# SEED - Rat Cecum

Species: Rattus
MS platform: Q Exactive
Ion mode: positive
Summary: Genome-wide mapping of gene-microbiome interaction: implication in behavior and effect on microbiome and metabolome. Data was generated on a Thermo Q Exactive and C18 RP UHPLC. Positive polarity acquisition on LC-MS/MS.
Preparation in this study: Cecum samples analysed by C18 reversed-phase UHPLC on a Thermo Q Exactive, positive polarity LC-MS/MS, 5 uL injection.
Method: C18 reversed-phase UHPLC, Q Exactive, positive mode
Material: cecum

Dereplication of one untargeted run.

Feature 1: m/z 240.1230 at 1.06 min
240.123 100 C12H18NO4+ (precursor)
236.153 3
158.116 3
140.070 79 C7H10NO2+
131.123 3
129.102 3
101.060 23 C5H9O2+
83.049 4 C5H7O+
55.055 21 C4H7+
ID: Ion formula C12H18NO4+; adduct and structure open. Estimated probability 0.99.
Possible structures for C12H17NO4 [M+H]+ (probability): CCc1c(O)c(=O)ccn1CCCCC(=O)O (in silico): 0.17 | not listed: 0.83

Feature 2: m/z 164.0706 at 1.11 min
164.070 100 C9H10NO2+ (precursor)
140.973 3
136.076 4 C8H10NO+
123.043 2 C7H7O2+
122.060 11 C7H8NO+
ID: Ion formula C9H10NO2+; adduct and structure open. Estimated probability 0.97.
Possible structures for C9H9NO2 [M+H]+ (probability): 4-Acetamidobenzaldehyde, CC(=O)Nc1ccc(C=O)cc1: 0.19 | 7-Hydroxy-3,4-dihydrocarbostyril, O=C1CCc2ccc(O)cc2N1: 0.05 | not listed: 0.76

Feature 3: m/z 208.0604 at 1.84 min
208.060 21 C10H10NO4+ (precursor)
184.968 3
163.059 5
162.055 100 C9H8NO2+
149.060 6 C9H9O2+
84.960 17
ID: Ion C10H10NO4+, likely [M+H]+ of C10H9NO4; structure open. Estimated probability 0.91.

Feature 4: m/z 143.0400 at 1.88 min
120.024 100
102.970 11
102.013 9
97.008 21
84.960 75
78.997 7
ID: No annotation.

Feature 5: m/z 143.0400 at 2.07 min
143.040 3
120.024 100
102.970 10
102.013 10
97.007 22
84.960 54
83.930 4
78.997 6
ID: Unknown.

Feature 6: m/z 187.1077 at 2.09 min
159.113 86 C7H15N2O2+
141.102 4 C7H13N2O+
114.091 40 C6H12NO+
104.934 3
88.022 23
87.055 32 C3H7N2O+
86.097 5 C5H12N+
83.086 6 C6H11+
72.081 100 C4H10N+
70.066 20 C4H8N+
69.956 4
63.021 3
60.045 37 C2H6NO+
55.055 4 C4H7+
ID: Ion formula C8H15N2O3+; adduct and structure open. Likely class: Carboxylic acids and derivatives. Estimated probability 1.00.
Possible structures for C8H14N2O3 [M+H]+ (probability): 3-(hydroxymethyl)-6-propan-2-ylpiperazine-2,5-dione, CC(C)C1NC(=O)C(CO)NC1=O: 0.33 | not listed: 0.67

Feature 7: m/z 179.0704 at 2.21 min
179.070 100 C10H11O3+ (precursor)
161.060 13 C10H9O2+
155.975 3
151.075 8 C9H11O2+
137.059 4 C8H9O2+
133.065 1
123.044 32 C7H7O2+
119.049 4 C8H7O+
116.002 1
97.991 2
91.054 2 C7H7+
58.066 1
56.965 4
ID: Ion C10H11O3+, likely [M+H]+ of C10H10O3; structure open. Estimated probability 0.93.
Possible structures for C10H10O3 [M+H]+ (probability): 5,6-dihydroxy-2-methyl-2,3-dihydroinden-1-one, CC1Cc2cc(O)c(O)cc2C1=O: 0.18 | 3-(3,4-dihydroxyphenyl)-2-methylprop-2-enal, CC(C=O)=Cc1ccc(O)c(O)c1: 0.04 | 6,7-dihydroxy-3,4-dihydro-2H-naphthalen-1-one, O=C1CCCc2cc(O)c(O)cc21: 0.03 | not listed: 0.75

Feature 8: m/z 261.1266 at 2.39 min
261.127 32 C11H21N2O3S+ (precursor)
215.122 26 C10H19N2OS+
172.079 12 C8H14NOS+
158.118 24 C8H16NO2+
133.883 6
132.102 32 C6H14NO2+
120.081 11 C8H10N+
102.037 100 C4H8NS+
86.096 59 C5H12N+
85.011 35 C4H5S+
84.081 9 C5H10N+
75.015 5
ID: Ion C11H21N2O3S+, likely [M+H]+ of C11H20N2O3S; structure open. Likely class: Carboxylic acids and derivatives. Estimated probability 0.99.
